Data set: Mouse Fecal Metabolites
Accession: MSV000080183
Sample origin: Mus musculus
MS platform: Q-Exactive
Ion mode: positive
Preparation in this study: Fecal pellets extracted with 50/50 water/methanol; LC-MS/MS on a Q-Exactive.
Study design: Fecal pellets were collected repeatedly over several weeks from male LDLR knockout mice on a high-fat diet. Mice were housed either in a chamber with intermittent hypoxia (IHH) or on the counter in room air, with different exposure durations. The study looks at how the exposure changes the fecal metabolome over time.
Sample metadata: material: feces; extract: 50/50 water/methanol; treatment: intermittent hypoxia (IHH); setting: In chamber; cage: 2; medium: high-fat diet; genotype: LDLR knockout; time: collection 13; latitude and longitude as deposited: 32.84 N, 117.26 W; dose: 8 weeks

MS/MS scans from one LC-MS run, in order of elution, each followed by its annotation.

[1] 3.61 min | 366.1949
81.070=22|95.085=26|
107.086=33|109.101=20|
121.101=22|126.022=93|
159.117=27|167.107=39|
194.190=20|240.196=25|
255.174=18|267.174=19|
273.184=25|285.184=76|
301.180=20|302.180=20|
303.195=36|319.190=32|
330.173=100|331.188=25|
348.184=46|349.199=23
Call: Peaks explained: 348.184 C16H30NO5S+, 330.173 C16H28NO4S+, 167.107 C10H15O2+, 159.117 C12H15+, 126.022 C2H8NO3S+, 107.086 C8H11+. Ion C16H32NO6S+, likely [M+H]+ of C16H31NO6S; structure open.
Ranked candidates for C16H31NO6S [M+H]+: 18% O=C(O)CCCCCCCCCCCCC(=O)NCCS(=O)(=O)O (in silico); 82% not listed

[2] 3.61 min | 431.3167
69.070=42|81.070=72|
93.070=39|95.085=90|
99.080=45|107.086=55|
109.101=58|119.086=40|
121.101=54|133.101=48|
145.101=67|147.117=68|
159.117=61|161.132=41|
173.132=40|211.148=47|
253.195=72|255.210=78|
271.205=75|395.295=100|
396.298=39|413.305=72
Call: Composition C27H43O4+; not identified further. Likely class: Steroids and steroid derivatives.

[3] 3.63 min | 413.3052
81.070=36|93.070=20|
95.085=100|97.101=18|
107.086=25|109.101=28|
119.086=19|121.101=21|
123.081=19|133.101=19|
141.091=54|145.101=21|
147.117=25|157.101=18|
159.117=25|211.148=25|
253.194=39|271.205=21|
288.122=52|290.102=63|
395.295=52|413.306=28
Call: Fragment formulas: 395.295 C27H39O2+, 253.194 C19H25+, 141.091 C8H13O2+, 109.101 C8H13+, 95.085 C7H11+, 81.070 C6H9+. Composition C27H41O3+; not identified further. Likely class: Steroids and steroid derivatives. May be an in-source fragment of 2.

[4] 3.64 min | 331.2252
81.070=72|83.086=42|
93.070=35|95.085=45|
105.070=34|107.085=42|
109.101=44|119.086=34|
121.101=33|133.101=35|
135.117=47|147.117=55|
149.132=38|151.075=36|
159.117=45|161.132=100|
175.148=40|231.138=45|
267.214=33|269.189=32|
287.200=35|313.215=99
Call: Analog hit: a known compound | CC(CC(=O)O)C1CCC2C3CC(O)C4CC(O)CCC4(C)C3CCC12C | [M+H-H2O]+ | delta -30.0470 | -C2H6. That gives C21H31O3+. The formula is firmer than the structure.

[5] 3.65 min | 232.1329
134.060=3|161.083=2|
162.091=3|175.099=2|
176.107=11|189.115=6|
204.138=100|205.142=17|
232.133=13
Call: Composition C14H18NO2+; not identified further.

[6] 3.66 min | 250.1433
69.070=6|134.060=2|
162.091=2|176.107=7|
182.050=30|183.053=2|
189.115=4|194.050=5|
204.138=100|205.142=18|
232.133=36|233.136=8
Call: Peaks explained: 232.133 C14H18NO2+, 204.138 C13H18NO+, 176.107 C11H14NO+, 69.070 C5H9+. Composition C14H20NO3+; not identified further.

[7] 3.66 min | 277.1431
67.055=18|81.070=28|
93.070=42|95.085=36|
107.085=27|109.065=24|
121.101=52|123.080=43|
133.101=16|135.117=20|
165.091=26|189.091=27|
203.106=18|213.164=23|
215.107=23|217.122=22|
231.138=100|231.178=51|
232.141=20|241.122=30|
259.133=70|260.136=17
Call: Assigned ions: 259.133 C16H19O3+, 231.138 C15H19O2+, 123.080 C8H11O+, 121.101 C9H13+, 95.085 C7H11+, 93.070 C7H9+. Composition C16H21O4+; not identified further.
Ranked candidates: 17% CC1=C(C)C(=O)C(CCC2(C)CCC(=O)O2)=C(C)C1=O as [M+H]+; 11% Tocopheronic acid, CC1=C(C)C(=O)C(CCC(C)(O)CCC(=O)O)=C(C)C1=O as [M+H-H2O]+; 9% CC(=CCC1=C(C)C(=O)C(C)=C(C)C1=O)CCC(=O)O as [M+H]+; 63% not listed

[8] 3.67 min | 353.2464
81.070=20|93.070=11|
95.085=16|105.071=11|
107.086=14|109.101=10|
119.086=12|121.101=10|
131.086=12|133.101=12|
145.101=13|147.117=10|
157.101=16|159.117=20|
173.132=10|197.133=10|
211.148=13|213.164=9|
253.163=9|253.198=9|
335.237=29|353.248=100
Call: Fragments: 335.237 C24H31O+, 159.117 C12H15+, 95.085 C7H11+, 81.070 C6H9+. Ion formula probably C24H33O2+.

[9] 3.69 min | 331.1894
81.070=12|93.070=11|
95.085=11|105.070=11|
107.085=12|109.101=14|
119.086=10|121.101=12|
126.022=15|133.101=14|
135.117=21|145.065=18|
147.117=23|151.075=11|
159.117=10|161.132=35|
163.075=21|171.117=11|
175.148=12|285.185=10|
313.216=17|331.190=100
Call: Composition C20H27O4+; not identified further.

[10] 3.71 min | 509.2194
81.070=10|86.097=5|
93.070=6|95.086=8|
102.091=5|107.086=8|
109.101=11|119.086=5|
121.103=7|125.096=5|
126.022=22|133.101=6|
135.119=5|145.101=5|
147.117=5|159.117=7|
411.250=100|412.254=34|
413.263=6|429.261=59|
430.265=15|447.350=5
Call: Fragment formulas: 429.261 C24H38NaO5+, 411.250 C24H36NaO4+, 109.101 C8H13+. Ion C24H38NaO8S+, likely [M+Na]+ of C24H38O8S; structure open. Likely class: Steroids and steroid derivatives.
Ranked candidates for C24H38O8S [M+Na]+: 7% CC(CCC(=O)O)C1CCC2C3C(OS(=O)(=O)O)CC4CC(=O)CCC4(C)C3CC(O)C12C; 4% CC(CCC(=O)O)C1CCC2C3C(O)CC4CC(OS(=O)(=O)O)CCC4(C)C3CC(=O)C12C (in silico); 89% not listed

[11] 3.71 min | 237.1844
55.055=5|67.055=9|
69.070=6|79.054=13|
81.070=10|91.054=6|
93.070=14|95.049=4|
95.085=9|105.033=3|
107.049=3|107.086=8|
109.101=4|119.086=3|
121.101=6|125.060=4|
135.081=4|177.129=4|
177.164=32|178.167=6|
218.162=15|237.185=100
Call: Fragment formulas: 177.164 C13H21+, 93.070 C7H9+, 81.070 C6H9+, 79.054 C6H7+. Ion C15H25O2+, likely [M+H]+ of C15H24O2; structure open.

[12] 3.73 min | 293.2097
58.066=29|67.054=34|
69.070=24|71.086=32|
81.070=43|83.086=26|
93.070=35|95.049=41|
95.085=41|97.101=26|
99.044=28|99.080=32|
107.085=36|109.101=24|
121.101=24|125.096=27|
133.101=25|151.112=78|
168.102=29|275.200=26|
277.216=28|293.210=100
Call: Fragment formulas: 151.112 C10H15O+, 107.085 C8H11+, 95.085 C7H11+, 95.049 C6H7O+, 93.070 C7H9+, 81.070 C6H9+. Composition C18H29O3+; not identified further.

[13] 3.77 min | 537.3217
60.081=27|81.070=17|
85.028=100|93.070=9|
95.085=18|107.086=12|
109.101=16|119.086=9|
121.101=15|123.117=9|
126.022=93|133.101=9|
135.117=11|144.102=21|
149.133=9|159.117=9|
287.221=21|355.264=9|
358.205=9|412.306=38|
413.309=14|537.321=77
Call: Assigned ions: 412.306 C23H42NO5+, 126.022 C2H8NO3S+, 85.028 C4H5O2+. Ion C25H49N2O8S+, likely [M+H]+ of C25H48N2O8S; structure open. Likely class: Fatty Acyls.
Ranked candidates for C25H48N2O8S [M+H]+: 21% C[N+](C)(C)CC(CC(=O)[O-])OC(=O)CCCCCCCCCCCCCCC(=O)NCCS(=O)(=O)O (in silico); 79% not listed

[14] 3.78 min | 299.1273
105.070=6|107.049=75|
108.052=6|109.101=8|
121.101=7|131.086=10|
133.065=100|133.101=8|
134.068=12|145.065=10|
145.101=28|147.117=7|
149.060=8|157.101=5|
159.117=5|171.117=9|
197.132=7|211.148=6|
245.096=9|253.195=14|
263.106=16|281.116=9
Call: Tentative: Enterolactone (C18H18O4, [M+H]+), O=C1OCC(Cc2cccc(O)c2)C1Cc1cccc(O)c1, or a close isomer. Compound class: Furanoid lignans.

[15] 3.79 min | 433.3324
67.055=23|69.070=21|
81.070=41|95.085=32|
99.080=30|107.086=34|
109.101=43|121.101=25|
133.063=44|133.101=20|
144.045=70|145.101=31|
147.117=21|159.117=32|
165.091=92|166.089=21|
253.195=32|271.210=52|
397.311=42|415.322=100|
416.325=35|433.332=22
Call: Peaks explained: 415.322 C27H43O3+, 397.311 C27H41O2+, 165.091 C10H13O2+, 109.101 C8H13+, 107.086 C8H11+, 81.070 C6H9+. Composition C27H45O4+; not identified further.

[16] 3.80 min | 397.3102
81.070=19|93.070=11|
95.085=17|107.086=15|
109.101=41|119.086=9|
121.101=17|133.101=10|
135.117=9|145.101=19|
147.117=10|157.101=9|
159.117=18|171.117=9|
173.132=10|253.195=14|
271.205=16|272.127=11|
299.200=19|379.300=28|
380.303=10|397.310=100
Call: Fragments: 379.300 C27H39O+, 109.101 C8H13+, 81.070 C6H9+. Composition C27H41O2+; not identified further. Likely class: Steroids and steroid derivatives.

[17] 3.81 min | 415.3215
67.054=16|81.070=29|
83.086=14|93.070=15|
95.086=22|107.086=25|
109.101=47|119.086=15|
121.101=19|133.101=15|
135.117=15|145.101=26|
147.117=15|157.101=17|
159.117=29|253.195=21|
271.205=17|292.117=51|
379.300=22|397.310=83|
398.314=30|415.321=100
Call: Main product ions: 397.310 C27H41O2+, 159.117 C12H15+, 145.101 C11H13+, 109.101 C8H13+, 107.086 C8H11+, 81.070 C6H9+. Composition C27H43O3+; not identified further.

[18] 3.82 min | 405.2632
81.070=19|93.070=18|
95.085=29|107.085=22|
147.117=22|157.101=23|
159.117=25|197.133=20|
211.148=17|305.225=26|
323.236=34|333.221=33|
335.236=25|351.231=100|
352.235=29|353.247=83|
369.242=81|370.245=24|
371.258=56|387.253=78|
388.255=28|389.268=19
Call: Fragments: 369.242 C24H33O3+, 351.231 C24H31O2+. Composition C24H37O5+; not identified further. Likely class: Steroids and steroid derivatives.
Ranked candidates: 11% 7beta-hydroxy-3,12-dioxo-5beta-cholan-24-oate, CC(CCC(=O)O)C1CCC2C3C(O)CC4CC(=O)CCC4(C)C3CC(=O)C12C as [M+H]+; 3% CC(CCC(=O)O)C1CCC2C3C(O)CC4CC(O)CCC4(C)C3C(O)C(=O)C12C as [M+H-H2O]+; 86% not listed

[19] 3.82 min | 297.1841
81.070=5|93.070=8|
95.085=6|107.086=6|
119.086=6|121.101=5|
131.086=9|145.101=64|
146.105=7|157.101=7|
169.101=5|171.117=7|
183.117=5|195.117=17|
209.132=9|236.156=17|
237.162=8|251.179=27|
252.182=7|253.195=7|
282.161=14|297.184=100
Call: Peaks explained: 251.179 C19H23+, 195.117 C15H15+, 145.101 C11H13+. Composition C20H25O2+; not identified further. Likely class: Prenol lipids.

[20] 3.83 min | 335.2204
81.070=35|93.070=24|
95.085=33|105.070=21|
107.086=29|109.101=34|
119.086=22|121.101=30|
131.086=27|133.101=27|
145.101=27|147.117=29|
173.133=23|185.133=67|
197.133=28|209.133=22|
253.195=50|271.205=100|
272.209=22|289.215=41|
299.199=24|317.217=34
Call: Fragments: 289.215 C19H29O2+, 271.205 C19H27O+, 253.195 C19H25+, 185.133 C14H17+, 109.101 C8H13+, 81.070 C6H9+. Composition C20H31O4+; not identified further.
